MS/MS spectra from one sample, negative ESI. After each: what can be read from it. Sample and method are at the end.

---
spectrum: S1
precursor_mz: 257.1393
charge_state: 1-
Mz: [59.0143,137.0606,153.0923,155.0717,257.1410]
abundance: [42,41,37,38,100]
Main product ions: 137.0606 C8H9O2-, 59.0143 C2H3O2-. The ion is C13H21O5-. tR 1663 s. CE 30.

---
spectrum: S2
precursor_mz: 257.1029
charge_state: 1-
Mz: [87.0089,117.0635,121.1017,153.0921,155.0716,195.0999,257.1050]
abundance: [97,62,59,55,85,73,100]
The ion is C12H17O6-. tR 1661 s. CE 30.

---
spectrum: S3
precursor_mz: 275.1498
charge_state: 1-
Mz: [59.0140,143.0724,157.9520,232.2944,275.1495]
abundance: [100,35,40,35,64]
The ion is C13H23O6-. tR 1666 s. CE 30.

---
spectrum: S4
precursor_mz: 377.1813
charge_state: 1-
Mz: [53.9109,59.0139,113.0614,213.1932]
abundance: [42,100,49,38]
Peaks explained: 113.0614 C6H9O2-, 59.0139 C2H3O2-. The ion is C17H29O9-. tR 1662 s. CE 30.

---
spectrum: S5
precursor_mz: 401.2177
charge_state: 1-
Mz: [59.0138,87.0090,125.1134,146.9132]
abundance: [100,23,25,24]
The ion is C20H33O8-. tR 1663 s. CE 30.

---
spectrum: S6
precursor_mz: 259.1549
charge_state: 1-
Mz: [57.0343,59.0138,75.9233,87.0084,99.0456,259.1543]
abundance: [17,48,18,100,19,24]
Fragments: 99.0456 C5H7O2-, 87.0084 C3H3O3-, 59.0138 C2H3O2-. The ion is C13H23O5-. tR 1664 s. CE 30.

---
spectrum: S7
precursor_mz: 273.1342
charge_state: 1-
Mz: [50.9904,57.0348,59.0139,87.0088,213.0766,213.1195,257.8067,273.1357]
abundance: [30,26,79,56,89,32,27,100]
Fragments: 213.0766 C10H13O5-, 59.0139 C2H3O2-. The ion is C13H21O6-. tR 1667 s. CE 30.

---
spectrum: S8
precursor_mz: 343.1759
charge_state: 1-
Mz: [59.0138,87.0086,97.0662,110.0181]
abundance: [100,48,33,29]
The ion is C17H27O7-. tR 1662 s. CE 30.

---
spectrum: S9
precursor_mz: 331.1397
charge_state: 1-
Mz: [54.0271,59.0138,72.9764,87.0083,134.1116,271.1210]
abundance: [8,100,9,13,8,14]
The ion is C15H23O8-. tR 1661 s. CE 30.

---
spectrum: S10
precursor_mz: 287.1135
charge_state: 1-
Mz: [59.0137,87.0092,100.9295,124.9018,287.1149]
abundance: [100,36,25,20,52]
Peaks explained: 87.0092 C3H3O3-, 59.0137 C2H3O2-. The ion is C13H19O7-. tR 1666 s. CE 30.

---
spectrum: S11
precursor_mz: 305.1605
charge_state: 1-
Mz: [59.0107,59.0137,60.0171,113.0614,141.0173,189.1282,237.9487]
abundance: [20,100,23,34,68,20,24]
The ion is C14H25O7-. Another ion of the same compound would help confirm this. tR 1663 s. CE 30.

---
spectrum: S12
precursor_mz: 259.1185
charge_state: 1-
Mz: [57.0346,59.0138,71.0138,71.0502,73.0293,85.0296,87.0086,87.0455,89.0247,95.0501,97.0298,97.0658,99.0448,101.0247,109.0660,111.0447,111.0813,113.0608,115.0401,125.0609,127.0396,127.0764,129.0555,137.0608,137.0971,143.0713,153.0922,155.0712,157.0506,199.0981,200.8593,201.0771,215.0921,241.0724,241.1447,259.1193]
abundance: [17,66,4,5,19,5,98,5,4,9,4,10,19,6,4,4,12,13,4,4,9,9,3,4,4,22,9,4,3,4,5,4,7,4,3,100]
Peaks explained: 143.0713 C7H11O3-, 87.0086 C3H3O3-, 73.0293 C3H5O2-, 59.0138 C2H3O2-. The ion is C12H19O6-. tR 1665 s. CE 30.

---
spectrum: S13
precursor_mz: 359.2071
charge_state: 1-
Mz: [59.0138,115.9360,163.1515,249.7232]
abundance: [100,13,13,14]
The ion is C18H31O7-. tR 1665 s. CE 30.

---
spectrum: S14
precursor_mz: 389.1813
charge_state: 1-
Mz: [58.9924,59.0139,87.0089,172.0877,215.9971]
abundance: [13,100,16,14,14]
The ion is C18H29O9-. tR 1663 s. CE 30.

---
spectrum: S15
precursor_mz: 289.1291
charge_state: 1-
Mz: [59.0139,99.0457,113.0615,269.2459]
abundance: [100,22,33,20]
The ion is C13H21O7-. tR 1662 s. CE 30.

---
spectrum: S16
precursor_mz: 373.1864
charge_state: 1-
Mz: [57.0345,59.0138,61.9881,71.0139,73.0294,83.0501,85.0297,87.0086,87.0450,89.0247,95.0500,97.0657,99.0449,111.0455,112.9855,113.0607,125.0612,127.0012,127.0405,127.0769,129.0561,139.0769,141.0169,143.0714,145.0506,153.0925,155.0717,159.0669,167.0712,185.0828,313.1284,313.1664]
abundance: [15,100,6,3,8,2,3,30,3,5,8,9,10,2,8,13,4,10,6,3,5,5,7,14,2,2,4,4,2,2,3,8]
The ion is C18H29O8-. tR 1662 s. CE 30.

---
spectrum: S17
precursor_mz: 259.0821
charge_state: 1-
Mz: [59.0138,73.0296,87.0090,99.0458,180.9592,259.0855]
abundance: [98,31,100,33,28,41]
The ion is C11H15O7-. tR 1660 s. CE 30.

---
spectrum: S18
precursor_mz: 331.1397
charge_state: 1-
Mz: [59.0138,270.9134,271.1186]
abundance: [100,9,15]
The ion is C15H23O8-. tR 1667 s. CE 30.

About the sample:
Organism or sample type: Caenorhabditis elegans
MS platform: Thermo Orbitrap ID-X Tribrid
Study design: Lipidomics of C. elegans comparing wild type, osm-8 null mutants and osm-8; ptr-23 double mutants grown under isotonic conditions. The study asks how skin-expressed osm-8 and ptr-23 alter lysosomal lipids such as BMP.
Time: day 1 adult
Method: negative mode lipidomics, C18
Medium: NGM plates with OP50, 51 mM NaCl
Material: whole worms (day 1 adults)
Genotype: wild type
Data set: Soma to neuron communication links stress adaptation to stress avoidance behavior
Accession: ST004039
